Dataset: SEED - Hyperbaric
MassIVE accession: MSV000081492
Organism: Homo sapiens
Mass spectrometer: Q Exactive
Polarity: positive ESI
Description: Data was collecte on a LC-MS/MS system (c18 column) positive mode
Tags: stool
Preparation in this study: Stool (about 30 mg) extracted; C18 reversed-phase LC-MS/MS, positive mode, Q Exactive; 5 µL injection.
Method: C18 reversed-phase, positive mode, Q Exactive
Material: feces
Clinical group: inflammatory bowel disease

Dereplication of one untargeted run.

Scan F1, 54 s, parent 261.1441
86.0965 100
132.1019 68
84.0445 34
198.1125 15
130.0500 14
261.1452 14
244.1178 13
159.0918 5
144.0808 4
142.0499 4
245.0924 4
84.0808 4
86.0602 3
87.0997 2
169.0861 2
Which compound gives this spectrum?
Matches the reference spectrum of gamma-Glutamylleucine. Formula C11H20N2O5, ion [M+H]+, structure C(=O)(O)C(CC(C)C)NC(=O)CCC(N)C(=O)O. A positional isomer or stereoisomer could give the same spectrum.
Peak assignments: 84.0445 = C4H6NO+ (C7H15NO4 lost); 86.0602 = C4H8NO+ (C7H13NO4 lost); 86.0965 = C5H12N+ (C6H9NO5 lost); 130.0500 = C5H8NO3+ (C6H13NO2 lost); 132.1019 = C6H14NO2+ (C5H7NO3 lost); 142.0499 = C6H8NO3+ (C5H13NO2 lost); 169.0861 = C9H13O3+ (C2H8N2O2 lost); 198.1125 = C10H16NO3+ (CH5NO2 lost); 244.1178 = C11H18NO5+ (NH3 lost); 261.1452 = C11H21N2O5+ precursor

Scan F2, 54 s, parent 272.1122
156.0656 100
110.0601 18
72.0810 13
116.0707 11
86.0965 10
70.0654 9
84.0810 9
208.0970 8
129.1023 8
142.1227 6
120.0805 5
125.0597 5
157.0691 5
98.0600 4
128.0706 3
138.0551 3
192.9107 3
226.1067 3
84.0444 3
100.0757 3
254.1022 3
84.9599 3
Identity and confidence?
Ion C12H18NO6+, likely [M+H]+ of C12H17NO6; structure open.
Peak assignments: 70.0654 = C4H8N+; 72.0810 = C4H10N+; 84.0810 = C5H10N+ (C7H8O6 lost); 86.0965 = C5H12N+ (C7H6O6 lost); 110.0601 = C6H8NO+ (C6H10O5 lost); 116.0707 = C5H10NO2+ (C7H8O4 lost); 120.0805 = C8H10N+ (C4H8O6 lost); 125.0597 = C7H9O2+ (C5H9NO4 lost); 142.1227 = C8H16NO+ (C4H2O5 lost); 156.0656 = C7H10NO3+ (C5H8O3 lost); 208.0970 = C11H14NO3+ (CH2O2 + H2O lost)

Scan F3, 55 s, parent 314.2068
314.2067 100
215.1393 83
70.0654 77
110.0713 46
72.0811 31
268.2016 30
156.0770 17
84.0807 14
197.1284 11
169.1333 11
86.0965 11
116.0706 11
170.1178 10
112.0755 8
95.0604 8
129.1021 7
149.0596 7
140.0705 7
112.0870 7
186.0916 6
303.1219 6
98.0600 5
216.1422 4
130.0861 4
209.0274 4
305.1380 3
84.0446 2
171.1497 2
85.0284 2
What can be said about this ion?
Ion C15H28N3O4+, likely [M+H]+ of C15H27N3O4; structure open.
Peak assignments: 70.0654 = C4H8N+; 72.0811 = C4H10N+; 84.0807 = C5H10N+; 86.0965 = C5H12N+; 95.0604 = C5H7N2+; 98.0600 = C5H8NO+; 110.0713 = C5H8N3+; 112.0870 = C5H10N3+; 116.0706 = C5H10NO2+ (C10H18N2O2 lost); 129.1021 = C6H13N2O+ (C9H15NO3 lost); 130.0861 = C6H12NO2+ (C9H16N2O2 lost); 140.0705 = C7H10NO2+ (C8H18N2O2 lost); 149.0596 = C9H9O2+ (C6H19N3O2 lost); 156.0770 = C6H10N3O2+ (C9H18O2 lost); 169.1333 = C9H17N2O+ (C6H11NO3 lost); 170.1178 = C9H16NO2+ (C6H12N2O2 lost); 186.0916 = C12H12NO+ (C3H16N2O3 lost); 197.1284 = C10H17N2O2+ (C5H11NO2 lost); 215.1393 = C10H19N2O3+ (C5H9NO lost); 268.2016 = C14H26N3O2+ (CH2O2 lost); 314.2067 = C15H28N3O4+ precursor
Candidates for C15H27N3O4 [M+H]+, with the chance of each: Val-Pro-Val, CC(C)C(N)C(=O)N1CCCC1C(=O)NC(C(=O)O)C(C)C 0.22; Pro-Val-Val, CC(C)C(NC(=O)C(NC(=O)C1CCCN1)C(C)C)C(=O)O 0.08; Val-Val-Pro, CC(C)C(N)C(=O)NC(C(=O)N1CCCC1C(=O)O)C(C)C 0.06; something else 0.64

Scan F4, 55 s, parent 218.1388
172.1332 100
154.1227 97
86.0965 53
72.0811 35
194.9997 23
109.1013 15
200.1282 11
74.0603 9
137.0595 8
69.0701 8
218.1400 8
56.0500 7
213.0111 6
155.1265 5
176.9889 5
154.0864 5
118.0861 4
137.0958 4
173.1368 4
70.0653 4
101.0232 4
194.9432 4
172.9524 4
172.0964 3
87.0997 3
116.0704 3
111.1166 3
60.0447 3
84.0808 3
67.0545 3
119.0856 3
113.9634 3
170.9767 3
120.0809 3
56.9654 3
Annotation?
The ion is C10H20NO4+. Class: Carboxylic acids and derivatives.
Peak assignments: 56.0500 = C3H6N+ (C7H14O4 lost); 69.0701 = C5H9+ (C5H11NO4 lost); 72.0811 = C4H10N+ (C6H10O4 lost); 74.0603 = C3H8NO+ (C7H12O3 lost); 86.0965 = C5H12N+ (C5H8O4 lost); 109.1013 = C8H13+ (C2H7NO4 lost); 118.0861 = C5H12NO2+ (C5H8O2 lost); 137.0595 = C8H9O2+ (C2H11NO2 lost); 137.0958 = C9H13O+ (CH7NO3 lost); 154.0864 = C8H12NO2+ (C2H8O2 lost); 154.1227 = C9H16NO+ (CH2O2 + H2O lost); 172.1332 = C9H18NO2+ (CH2O2 lost); 200.1282 = C10H18NO3+ (H2O lost); 218.1400 = C10H20NO4+ precursor

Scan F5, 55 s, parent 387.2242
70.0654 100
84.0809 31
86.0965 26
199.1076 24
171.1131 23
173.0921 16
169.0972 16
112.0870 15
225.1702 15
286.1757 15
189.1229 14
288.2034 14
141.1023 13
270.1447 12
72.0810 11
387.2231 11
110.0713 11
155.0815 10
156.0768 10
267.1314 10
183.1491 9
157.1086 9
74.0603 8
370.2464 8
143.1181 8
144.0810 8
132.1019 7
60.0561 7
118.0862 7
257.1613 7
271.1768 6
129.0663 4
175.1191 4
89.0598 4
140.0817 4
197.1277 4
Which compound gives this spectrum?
Ion C17H31N4O6+, likely [M+H]+ of C17H30N4O6; structure open.
Peak assignments: 70.0654 = C4H8N+; 72.0810 = C4H10N+; 74.0603 = C3H8NO+; 84.0809 = C5H10N+; 86.0965 = C5H12N+; 110.0713 = C5H8N3+; 112.0870 = C5H10N3+; 118.0862 = C5H12NO2+; 129.0663 = C5H9N2O2+; 132.1019 = C6H14NO2+; 141.1023 = C7H13N2O+; 143.1181 = C7H15N2O+; 144.0810 = C10H10N+; 155.0815 = C7H11N2O2+; 156.0768 = C6H10N3O2+; 157.1086 = C6H13N4O+; 169.0972 = C8H13N2O2+; 171.1131 = C8H15N2O2+; 173.0921 = C7H13N2O3+; 183.1491 = C10H19N2O+; 189.1229 = C8H17N2O3+ (C9H14N2O3 lost); 199.1076 = C9H15N2O3+ (C8H16N2O3 lost); 225.1702 = C11H21N4O+ (C6H10O5 lost); 257.1613 = C11H21N4O3+ (C6H10O3 lost); 270.1447 = C12H20N3O4+ (C5H11NO2 lost); 271.1768 = C12H23N4O3+ (C5H8O3 lost); 286.1757 = C13H24N3O4+ (C4H7NO2 lost); 387.2231 = C17H31N4O6+ precursor
Candidates for C17H30N4O6 [M+H]+, with the chance of each: CC(NC(=O)C1CCCN1C(=O)C(N)C(C)O)C(=O)NC(C(=O)O)C(C)C (in silico) 0.20; something else 0.80

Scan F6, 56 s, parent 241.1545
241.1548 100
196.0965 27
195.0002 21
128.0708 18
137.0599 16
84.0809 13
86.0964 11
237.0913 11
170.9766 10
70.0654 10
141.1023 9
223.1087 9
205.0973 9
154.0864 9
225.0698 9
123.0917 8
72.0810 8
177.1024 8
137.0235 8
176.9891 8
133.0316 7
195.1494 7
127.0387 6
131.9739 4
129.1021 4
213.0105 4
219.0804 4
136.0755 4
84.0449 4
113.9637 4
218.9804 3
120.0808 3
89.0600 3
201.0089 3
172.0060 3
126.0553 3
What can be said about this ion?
The ion is C12H21N2O3+.
Peak assignments: 70.0654 = C4H8N+ (C8H13NO3 lost); 72.0810 = C4H10N+ (C8H11NO3 lost); 84.0449 = C4H6NO+ (C8H15NO2 lost); 84.0809 = C5H10N+ (C7H11NO3 lost); 86.0964 = C5H12N+ (C7H9NO3 lost); 120.0808 = C8H10N+ (C4H11NO3 lost); 123.0917 = C7H11N2+ (C5H10O3 lost); 126.0553 = C6H8NO2+ (C6H13NO lost); 127.0387 = C6H7O3+ (C6H14N2 lost); 128.0708 = C6H10NO2+ (C6H11NO lost); 129.1021 = C6H13N2O+ (C6H8O2 lost); 136.0755 = C8H10NO+ (C4H11NO2 lost); 137.0599 = C8H9O2+ (C4H12N2O lost); 141.1023 = C7H13N2O+ (C5H8O2 lost); 154.0864 = C8H12NO2+ (C4H9NO lost); 177.1024 = C10H13N2O+ (C2H8O2 lost); 195.1494 = C11H19N2O+ (CH2O2 lost); 196.0965 = C10H14NO3+ (C2H7N lost); 241.1548 = C12H21N2O3+ precursor

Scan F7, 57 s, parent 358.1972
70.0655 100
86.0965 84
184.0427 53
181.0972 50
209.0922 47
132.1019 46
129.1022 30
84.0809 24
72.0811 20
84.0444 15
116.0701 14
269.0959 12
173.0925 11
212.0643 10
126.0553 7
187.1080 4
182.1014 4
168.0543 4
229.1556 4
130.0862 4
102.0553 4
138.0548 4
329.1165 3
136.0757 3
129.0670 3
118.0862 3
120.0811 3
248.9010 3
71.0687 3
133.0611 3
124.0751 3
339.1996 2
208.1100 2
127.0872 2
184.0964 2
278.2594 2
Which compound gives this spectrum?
Ion C16H28N3O6+, likely [M+H]+ of C16H27N3O6; structure open.
Peak assignments: 70.0655 = C4H8N+; 72.0811 = C4H10N+; 84.0444 = C4H6NO+; 84.0809 = C5H10N+; 86.0965 = C5H12N+; 116.0701 = C5H10NO2+; 126.0553 = C6H8NO2+; 129.1022 = C6H13N2O+; 130.0862 = C6H12NO2+; 132.1019 = C6H14NO2+; 173.0925 = C7H13N2O3+ (C9H15NO3 lost); 181.0972 = C9H13N2O2+ (C7H15NO4 lost); 187.1080 = C8H15N2O3+ (C8H13NO3 lost); 209.0922 = C10H13N2O3+ (C6H15NO3 lost); 229.1556 = C11H21N2O3+ (C5H7NO3 lost)
Candidates for C16H27N3O6 [M+H]+, with the chance of each: Glu-Pro-Ile, CCC(C)C(NC(=O)C1CCCN1C(=O)C(N)CCC(=O)O)C(=O)O 0.15; Glu-Pro-Leu, CC(C)CC(NC(=O)C1CCCN1C(=O)C(N)CCC(=O)O)C(=O)O 0.08; Glu-Ile-Pro, CCC(C)C(NC(=O)C(N)CCC(=O)O)C(=O)N1CCCC1C(=O)O 0.06; something else 0.71

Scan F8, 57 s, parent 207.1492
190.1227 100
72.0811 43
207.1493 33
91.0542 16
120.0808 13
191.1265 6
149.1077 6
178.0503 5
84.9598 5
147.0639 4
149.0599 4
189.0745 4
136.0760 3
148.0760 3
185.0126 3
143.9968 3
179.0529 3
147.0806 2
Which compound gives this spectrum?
Ion C12H19N2O+, likely [M+H]+ of C12H18N2O; structure open. Class: Benzene and substituted derivatives.
Peak assignments: 72.0811 = C4H10N+ (C8H9NO lost); 91.0542 = C7H7+ (C5H12N2O lost); 120.0808 = C8H10N+ (C4H9NO lost); 149.1077 = C9H13N2+ (C3H6O lost); 190.1227 = C12H16NO+ (NH3 lost); 207.1493 = C12H19N2O+ precursor
Candidates for C12H18N2O [M+H]+, with the chance of each: N-(4-aminobutyl)-2-phenylacetamide, NCCCCNC(=O)Cc1ccccc1 (in silico) 0.22; something else 0.78

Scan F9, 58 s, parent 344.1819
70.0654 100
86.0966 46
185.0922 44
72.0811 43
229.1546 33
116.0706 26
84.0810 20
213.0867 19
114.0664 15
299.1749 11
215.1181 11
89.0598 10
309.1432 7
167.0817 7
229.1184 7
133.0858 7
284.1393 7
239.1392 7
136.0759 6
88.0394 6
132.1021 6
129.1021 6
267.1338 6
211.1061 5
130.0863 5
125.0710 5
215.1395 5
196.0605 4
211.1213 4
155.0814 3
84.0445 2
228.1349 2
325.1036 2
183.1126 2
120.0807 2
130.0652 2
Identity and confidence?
Ion C15H26N3O6+, likely [M+H]+ of C15H25N3O6; structure open.
Peak assignments: 70.0654 = C4H8N+; 72.0811 = C4H10N+; 84.0810 = C5H10N+; 86.0966 = C5H12N+; 88.0394 = C3H6NO2+; 89.0598 = C4H9O2+; 114.0664 = C4H8N3O+; 116.0706 = C5H10NO2+; 125.0710 = C6H9N2O+; 129.1021 = C6H13N2O+; 130.0863 = C6H12NO2+; 132.1021 = C6H14NO2+; 133.0858 = C6H13O3+; 136.0759 = C8H10NO+; 167.0817 = C8H11N2O2+ (C7H15NO4 lost); 185.0922 = C8H13N2O3+ (C7H13NO3 lost); 196.0605 = C9H10NO4+ (C6H16N2O2 lost); 213.0867 = C9H13N2O4+ (C6H13NO2 lost); 215.1181 = C13H15N2O+ (C2H11NO5 lost); 215.1395 = C10H19N2O3+ (C5H7NO3 lost); 229.1184 = C10H17N2O4+ (C5H9NO2 lost); 229.1546 = C11H21N2O3+ (C4H5NO3 lost); 239.1392 = C12H19N2O3+ (C3H7NO3 lost); 267.1338 = C13H19N2O4+ (C2H7NO2 lost); 309.1432 = C15H21N2O5+ (H2O + NH3 lost)

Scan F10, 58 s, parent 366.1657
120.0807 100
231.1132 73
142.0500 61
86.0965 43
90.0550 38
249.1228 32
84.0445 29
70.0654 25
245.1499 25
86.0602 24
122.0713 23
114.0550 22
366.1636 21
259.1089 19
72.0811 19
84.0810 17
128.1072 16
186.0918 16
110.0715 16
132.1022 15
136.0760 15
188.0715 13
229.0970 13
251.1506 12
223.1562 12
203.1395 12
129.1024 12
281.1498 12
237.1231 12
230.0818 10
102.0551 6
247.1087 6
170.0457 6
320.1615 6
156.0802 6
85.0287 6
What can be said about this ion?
Ion C17H24N3O6+, likely [M+H]+ of C17H23N3O6; structure open. Class: Polypeptides.
Peak assignments: 70.0654 = C4H8N+; 72.0811 = C4H10N+; 84.0445 = C4H6NO+; 84.0810 = C5H10N+; 85.0287 = C4H5O2+; 86.0602 = C4H8NO+; 86.0965 = C5H12N+; 90.0550 = C3H8NO2+; 102.0551 = C4H8NO2+; 110.0715 = C5H8N3+; 114.0550 = C5H8NO2+; 120.0807 = C8H10N+; 122.0713 = C6H8N3+; 128.1072 = C7H14NO+; 129.1024 = C6H13N2O+; 132.1022 = C6H14NO2+; 136.0760 = C8H10NO+; 142.0500 = C6H8NO3+; 156.0802 = C11H10N+; 170.0457 = C7H8NO4+ (C10H16N2O2 lost); 186.0918 = C12H12NO+ (C5H12N2O5 lost); 188.0715 = C11H10NO2+ (C6H14N2O4 lost); 203.1395 = C9H19N2O3+ (C8H5NO3 lost); 223.1562 = C13H21NO2+•; 229.0970 = C13H13N2O2+ (C4H11NO4 lost); 230.0818 = C13H12NO3+ (C4H12N2O3 lost); 231.1132 = C13H15N2O2+ (C4H9NO4 lost); 237.1231 = C12H17N2O3+ (C5H7NO3 lost); 245.1499 = C11H21N2O4+ (C6H3NO2 lost); 247.1087 = C13H15N2O3+ (C4H9NO3 lost); 249.1228 = C13H17N2O3+ (C4H7NO3 lost); 251.1506 = C14H21NO3+•; 259.1089 = C14H15N2O3+ (C3H9NO3 lost); 281.1498 = C14H21N2O4+ (C3H3NO2 lost); 320.1615 = C16H22N3O4+ (CH2O2 lost); 366.1636 = C17H24N3O6+ precursor
Candidates for C17H23N3O6 [M+H]+, with the chance of each: Glu-Phe-Ala, CC(NC(=O)C(Cc1ccccc1)NC(=O)C(N)CCC(=O)O)C(=O)O 0.53; something else 0.47

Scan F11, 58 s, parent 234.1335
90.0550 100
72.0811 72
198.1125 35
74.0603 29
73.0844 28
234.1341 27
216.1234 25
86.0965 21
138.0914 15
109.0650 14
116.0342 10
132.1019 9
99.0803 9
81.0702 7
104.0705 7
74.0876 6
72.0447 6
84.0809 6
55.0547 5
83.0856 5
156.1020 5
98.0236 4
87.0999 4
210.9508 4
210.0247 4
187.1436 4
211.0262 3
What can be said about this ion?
Ion C10H20NO5+, likely [M+H]+ of C10H19NO5; structure open.
Peak assignments: 55.0547 = C4H7+ (C6H13NO5 lost); 72.0447 = C3H6NO+ (C7H14O4 lost); 72.0811 = C4H10N+ (C6H10O5 lost); 74.0603 = C3H8NO+ (C7H12O4 lost); 81.0702 = C6H9+ (C4H11NO5 lost); 83.0856 = C6H11+ (C4H9NO5 lost); 84.0809 = C5H10N+ (C5H10O5 lost); 86.0965 = C5H12N+ (C5H8O5 lost); 90.0550 = C3H8NO2+ (C7H12O3 lost); 98.0236 = C4H4NO2+ (C6H16O3 lost); 99.0803 = C6H11O+ (C4H9NO4 lost); 104.0705 = C4H10NO2+ (C6H10O3 lost); 109.0650 = C7H9O+ (C3H11NO4 lost); 116.0342 = C4H6NO3+ (C6H14O2 lost); 132.1019 = C6H14NO2+ (C4H6O3 lost); 138.0914 = C8H12NO+ (C2H8O4 lost); 156.1020 = C8H14NO2+ (C2H6O3 lost); 198.1125 = C10H16NO3+ (2 H2O lost); 216.1234 = C10H18NO4+ (H2O lost); 234.1341 = C10H20NO5+ precursor
Candidates for C10H19NO5 [M+H]+, with the chance of each: CC(O)C(C)(C)C(O)C(=O)NCCC(=O)O 0.20; CCC(C)(CO)C(O)C(=O)NCCC(=O)O (in silico) 0.10; CC(C)(CCO)C(O)C(=O)NCCC(=O)O 0.03; something else 0.67

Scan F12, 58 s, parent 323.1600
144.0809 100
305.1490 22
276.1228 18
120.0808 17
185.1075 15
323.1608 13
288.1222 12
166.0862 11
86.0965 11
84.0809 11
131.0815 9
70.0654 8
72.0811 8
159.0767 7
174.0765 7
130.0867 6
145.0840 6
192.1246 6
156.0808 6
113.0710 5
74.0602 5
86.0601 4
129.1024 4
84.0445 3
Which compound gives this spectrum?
Ion C16H23N2O5+, likely [M+H]+ of C16H22N2O5; structure open.
Peak assignments: 70.0654 = C4H8N+; 72.0811 = C4H10N+; 74.0602 = C3H8NO+; 84.0809 = C5H10N+; 86.0965 = C5H12N+; 113.0710 = C5H9N2O+; 120.0808 = C8H10N+; 130.0867 = C6H12NO2+ (C10H11NO3 lost); 131.0815 = C5H11N2O2+ (C11H12O3 lost); 144.0809 = C10H10N+ (C6H13NO5 lost); 156.0808 = C11H10N+ (C5H13NO5 lost); 159.0767 = C6H11N2O3+ (C10H12O2 lost); 166.0862 = C9H12NO2+ (C7H11NO3 lost); 174.0765 = C7H12NO4+ (C9H11NO lost); 185.1075 = C12H13N2+ (C4H10O5 lost); 276.1228 = C15H18NO4+ (CH5NO lost); 288.1222 = C16H18NO4+ (H2O + NH3 lost); 305.1490 = C16H21N2O4+ (H2O lost); 323.1608 = C16H23N2O5+ precursor

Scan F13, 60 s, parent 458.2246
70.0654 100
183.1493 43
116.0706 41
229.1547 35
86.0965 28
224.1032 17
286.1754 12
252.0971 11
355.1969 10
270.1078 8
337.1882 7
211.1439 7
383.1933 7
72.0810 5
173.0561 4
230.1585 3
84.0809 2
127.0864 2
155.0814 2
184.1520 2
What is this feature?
Ion C19H32N5O8+, likely [M+H]+ of C19H31N5O8; structure open. Class: Polypeptides.
Peak assignments: 70.0654 = C4H8N+; 72.0810 = C4H10N+; 86.0965 = C5H12N+; 116.0706 = C5H10NO2+; 183.1493 = C10H19N2O+; 211.1439 = C11H19N2O2+; 224.1032 = C10H14N3O3+; 229.1547 = C11H21N2O3+; 252.0971 = C11H14N3O4+; 270.1078 = C11H16N3O5+ (C8H16N2O3 lost); 286.1754 = C13H24N3O4+ (C6H8N2O4 lost); 337.1882 = C16H25N4O4+ (C3H7NO4 lost); 355.1969 = C16H27N4O5+ (C3H5NO3 lost); 383.1933 = C17H27N4O6+ (C2H5NO2 lost)

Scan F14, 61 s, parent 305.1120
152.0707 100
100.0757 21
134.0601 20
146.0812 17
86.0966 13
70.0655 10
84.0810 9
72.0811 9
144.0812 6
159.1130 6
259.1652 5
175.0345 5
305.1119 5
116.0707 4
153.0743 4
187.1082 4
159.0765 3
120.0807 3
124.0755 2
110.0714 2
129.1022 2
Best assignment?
Ion C15H17N2O5+, likely [M+H]+ of C15H16N2O5; structure open.
Peak assignments: 70.0655 = C4H8N+; 72.0811 = C4H10N+; 84.0810 = C5H10N+; 86.0966 = C5H12N+; 100.0757 = C5H10NO+; 116.0707 = C5H10NO2+ (C10H7NO3 lost); 134.0601 = C8H8NO+ (C7H9NO4 lost); 144.0812 = C10H10N+ (C5H7NO5 lost); 146.0812 = C6H12NO3+ (C9H5NO2 lost); 152.0707 = C8H10NO2+ (C7H7NO3 lost); 175.0345 = C5H7N2O5+ (C10H10 lost); 305.1119 = C15H17N2O5+ precursor

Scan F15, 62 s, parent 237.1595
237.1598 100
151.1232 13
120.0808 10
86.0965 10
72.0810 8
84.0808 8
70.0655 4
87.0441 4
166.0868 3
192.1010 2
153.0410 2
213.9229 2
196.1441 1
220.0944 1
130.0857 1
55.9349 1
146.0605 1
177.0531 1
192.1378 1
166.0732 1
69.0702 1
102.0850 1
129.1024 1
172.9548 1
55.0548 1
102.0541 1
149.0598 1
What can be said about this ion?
The ion is C13H21N2O2+.
Peak assignments: 55.0548 = C4H7+ (C9H14N2O2 lost); 69.0702 = C5H9+ (C8H12N2O2 lost); 70.0655 = C4H8N+ (C9H13NO2 lost); 72.0810 = C4H10N+ (C9H11NO2 lost); 84.0808 = C5H10N+ (C8H11NO2 lost); 86.0965 = C5H12N+ (C8H9NO2 lost); 87.0441 = C4H7O2+ (C9H14N2 lost); 102.0541 = C4H8NO2+ (C9H13N lost); 120.0808 = C8H10N+ (C5H11NO2 lost); 129.1024 = C6H13N2O+ (C7H8O lost); 130.0857 = C6H12NO2+ (C7H9N lost); 149.0598 = C9H9O2+ (C4H12N2 lost); 151.1232 = C9H15N2+ (C4H6O2 lost); 166.0868 = C9H12NO2+ (C4H9N lost); 192.1378 = C12H18NO+ (CH3NO lost); 237.1598 = C13H21N2O2+ precursor

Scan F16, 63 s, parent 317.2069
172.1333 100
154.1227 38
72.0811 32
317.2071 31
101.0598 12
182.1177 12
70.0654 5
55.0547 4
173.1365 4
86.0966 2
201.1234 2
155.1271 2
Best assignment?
Ion C15H29N2O5+, likely [M+H]+ of C15H28N2O5; structure open. Class: Carboxylic acids and derivatives.
Peak assignments: 55.0547 = C4H7+; 70.0654 = C4H8N+; 72.0811 = C4H10N+; 101.0598 = C5H9O2+; 154.1227 = C9H16NO+ (C6H13NO4 lost); 172.1333 = C9H18NO2+ (C6H11NO3 lost); 182.1177 = C10H16NO2+ (C5H13NO3 lost); 317.2071 = C15H29N2O5+ precursor
Candidates for C15H28N2O5 [M+H]+, with the chance of each: CCC(O)CC(=O)NC(C(=O)NC(C(=O)O)C(C)C)C(C)C (in silico) 0.12; something else 0.88

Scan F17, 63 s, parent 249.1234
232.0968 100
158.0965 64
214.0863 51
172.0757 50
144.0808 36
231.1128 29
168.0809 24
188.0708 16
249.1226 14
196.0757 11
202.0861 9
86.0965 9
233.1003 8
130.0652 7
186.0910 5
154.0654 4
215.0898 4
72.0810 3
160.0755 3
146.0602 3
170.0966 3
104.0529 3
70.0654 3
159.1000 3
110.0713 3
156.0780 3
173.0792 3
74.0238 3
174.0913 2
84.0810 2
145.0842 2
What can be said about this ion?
Ion C13H17N2O3+, likely [M+H]+ of C13H16N2O3; structure open.
Peak assignments: 86.0965 = C5H12N+ (C8H5NO3 lost); 130.0652 = C9H8N+ (C4H9NO3 lost); 144.0808 = C10H10N+ (C3H7NO3 lost); 154.0654 = C11H8N+ (C2H9NO3 lost); 158.0965 = C11H12N+ (C2H5NO3 lost); 168.0809 = C12H10N+ (CH7NO3 lost); 172.0757 = C11H10NO+ (C2H7NO2 lost); 186.0910 = C12H12NO+ (CH5NO2 lost); 188.0708 = C11H10NO2+ (C2H7NO lost); 196.0757 = C13H10NO+ (2 H2O + NH3 lost); 202.0861 = C12H12NO2+ (CH5NO lost); 214.0863 = C13H12NO2+ (H2O + NH3 lost); 231.1128 = C13H15N2O2+ (H2O lost); 232.0968 = C13H14NO3+ (NH3 lost); 249.1226 = C13H17N2O3+ precursor
Candidates for C13H16N2O3 [M+H]+, with the chance of each: 2-amino-3-[2-(2-hydroxyethyl)-1H-indol-3-yl]propanoic acid, NC(Cc1c(CCO)[nH]c2ccccc12)C(=O)O 0.19; NC(CC12OCCC1Nc1ccccc12)C(=O)O 0.03; NC(CC12CCOC1Nc1ccccc12)C(=O)O 0.03; something else 0.75

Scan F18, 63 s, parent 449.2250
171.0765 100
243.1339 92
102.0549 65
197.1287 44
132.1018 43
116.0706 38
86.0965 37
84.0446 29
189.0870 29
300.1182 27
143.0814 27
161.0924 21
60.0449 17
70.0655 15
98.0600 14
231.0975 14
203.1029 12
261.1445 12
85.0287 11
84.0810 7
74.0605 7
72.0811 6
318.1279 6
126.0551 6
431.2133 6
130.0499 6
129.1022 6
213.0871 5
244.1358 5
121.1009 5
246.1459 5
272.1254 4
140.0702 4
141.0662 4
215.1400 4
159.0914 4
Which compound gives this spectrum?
Ion C18H33N4O9+, likely [M+H]+ of C18H32N4O9; structure open.
Peak assignments: 60.0449 = C2H6NO+; 70.0655 = C4H8N+; 72.0811 = C4H10N+; 74.0605 = C3H8NO+; 84.0446 = C4H6NO+; 84.0810 = C5H10N+; 85.0287 = C4H5O2+; 86.0965 = C5H12N+; 98.0600 = C5H8NO+; 102.0549 = C4H8NO2+; 116.0706 = C5H10NO2+; 121.1009 = C9H13+; 126.0551 = C6H8NO2+; 129.1022 = C6H13N2O+; 130.0499 = C5H8NO3+; 132.1018 = C6H14NO2+; 140.0702 = C7H10NO2+; 141.0662 = C6H9N2O2+; 143.0814 = C6H11N2O2+; 161.0924 = C6H13N2O3+; 171.0765 = C7H11N2O3+; 189.0870 = C7H13N2O4+; 197.1287 = C10H17N2O2+; 203.1029 = C8H15N2O4+; 213.0871 = C9H13N2O4+; 215.1400 = C10H19N2O3+; 231.0975 = C9H15N2O5+; 243.1339 = C11H19N2O4+; 246.1459 = C10H20N3O4+; 261.1445 = C11H21N2O5+ (C7H12N2O4 lost); 300.1182 = C12H18N3O6+ (C6H15NO3 lost); 431.2133 = C18H31N4O8+ (H2O lost)
Candidates for C18H32N4O9 [M+H]+, with the chance of each: CC(C)CC(NC(=O)C(CCC(=O)O)NC(=O)C(NC(=O)C(N)CO)C(C)O)C(=O)O (in silico) 0.12; CCC(C)C(NC(=O)C(CCC(=O)O)NC(=O)C(NC(=O)C(N)CO)C(C)O)C(=O)O (in silico) 0.03; something else 0.85
